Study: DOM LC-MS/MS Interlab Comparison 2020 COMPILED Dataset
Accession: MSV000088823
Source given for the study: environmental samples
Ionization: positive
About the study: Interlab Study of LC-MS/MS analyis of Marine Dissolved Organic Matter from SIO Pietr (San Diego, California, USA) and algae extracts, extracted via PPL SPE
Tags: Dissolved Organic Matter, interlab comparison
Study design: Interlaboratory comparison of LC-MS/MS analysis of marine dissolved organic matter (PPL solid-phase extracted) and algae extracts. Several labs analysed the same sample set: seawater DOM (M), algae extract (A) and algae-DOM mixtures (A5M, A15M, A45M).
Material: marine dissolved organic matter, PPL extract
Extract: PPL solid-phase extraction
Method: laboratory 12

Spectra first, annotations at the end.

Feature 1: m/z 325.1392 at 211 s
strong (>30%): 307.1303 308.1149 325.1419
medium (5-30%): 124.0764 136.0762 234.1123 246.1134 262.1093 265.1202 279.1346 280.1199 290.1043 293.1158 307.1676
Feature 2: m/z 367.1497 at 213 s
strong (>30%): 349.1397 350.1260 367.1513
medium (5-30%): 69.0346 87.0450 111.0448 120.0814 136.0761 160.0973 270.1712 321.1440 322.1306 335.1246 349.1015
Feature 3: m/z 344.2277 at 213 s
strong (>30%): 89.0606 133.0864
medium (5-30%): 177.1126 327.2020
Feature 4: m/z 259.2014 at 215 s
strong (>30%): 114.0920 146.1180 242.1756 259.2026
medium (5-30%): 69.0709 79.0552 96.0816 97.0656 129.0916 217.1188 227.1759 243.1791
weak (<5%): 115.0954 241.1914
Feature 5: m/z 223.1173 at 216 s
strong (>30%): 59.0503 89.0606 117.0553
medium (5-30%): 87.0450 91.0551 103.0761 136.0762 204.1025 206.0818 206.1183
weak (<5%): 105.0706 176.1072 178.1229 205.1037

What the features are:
1 (325.1392): C15H21N2O6+; most likely C15H20N2O6 as [M+H]+. No structure assigned. Estimated probability 0.83.
Annotated peaks: 325.1419 = C15H21N2O6+ precursor; 308.1149 = C15H18NO6+ (loss of NH3); 307.1303 = C15H19N2O5+ (loss of H2O); 293.1158 = C14H17N2O5+ (loss of CH4O); 290.1043 = C15H16NO5+ (loss of H2O + NH3); 280.1199 = C14H18NO5+ (loss of CH3NO); 279.1346 = C14H19N2O4+ (loss of CH2O2); 265.1202 = C13H17N2O4+ (loss of C2H4O2); 262.1093 = C14H16NO4+ (loss of CH5NO2); 246.1134 = C14H16NO3+ (loss of CH5NO3); 136.0762 = C8H10NO+; 124.0764 = C7H10NO+
2 (367.1497): C17H23N2O7+; most likely C17H22N2O7 as [M+H]+. No structure assigned.
Annotated peaks: 367.1513 = C17H23N2O7+ precursor; 350.1260 = C17H20NO7+ (loss of NH3); 349.1397 = C17H21N2O6+ (loss of H2O); 335.1246 = C16H19N2O6+ (loss of CH4O); 322.1306 = C16H20NO6+ (loss of CH3NO); 160.0973 = C7H14NO3+; 136.0761 = C8H10NO+; 120.0814 = C8H10N+; 111.0448 = C6H7O2+; 87.0450 = C4H7O2+; 69.0346 = C4H5O+
3 (344.2277): Best structure, with high confidence: heptaethylene glycol, OCCOCCOCCOCCOCCOCCOCCO (C14H30O8, [M+NH4]+). Likely class: Organooxygen compounds. Estimated probability 0.96.
Annotated peaks: 327.2020 = C14H31O8+ (loss of NH3); 177.1126 = C8H17O4+ from *CCOCCOCCOCCO; 89.0606 = C4H9O2+ from *CCOCCO
Candidates for C14H30O8 [M+NH4]+, with the chance of each: heptaethylene glycol, OCCOCCOCCOCCOCCOCCOCCO, p=96%; not listed, p=4%
4 (259.2014): C13H27N2O3+; most likely C13H26N2O3 as [M+H]+. No structure assigned. Likely class: Fatty Acyls.
Annotated peaks: 259.2026 = C13H27N2O3+ precursor; 242.1756 = C13H24NO3+ (loss of NH3); 241.1914 = C13H25N2O2+ (loss of H2O); 227.1759 = C12H23N2O2+ (loss of CH4O); 146.1180 = C7H16NO2+; 129.0916 = C7H13O2+; 114.0920 = C6H12NO+; 97.0656 = C6H9O+; 96.0816 = C6H10N+; 79.0552 = C6H7+; 69.0709 = C5H9+
Candidates for C13H26N2O3 [M+H]+, with the chance of each: methyl 6-(6-aminohexanoylamino)hexanoate, COC(=O)CCCCCNC(=O)CCCCCN (in silico), p=14%; not listed, p=86%
5 (223.1173): C9H19O6+; most likely C9H18O6 as [M+H]+. No structure assigned.
Annotated peaks: 117.0553 = C5H9O3+; 103.0761 = C5H11O2+; 91.0551 = C7H7+; 89.0606 = C4H9O2+; 87.0450 = C4H7O2+; 59.0503 = C3H7O+
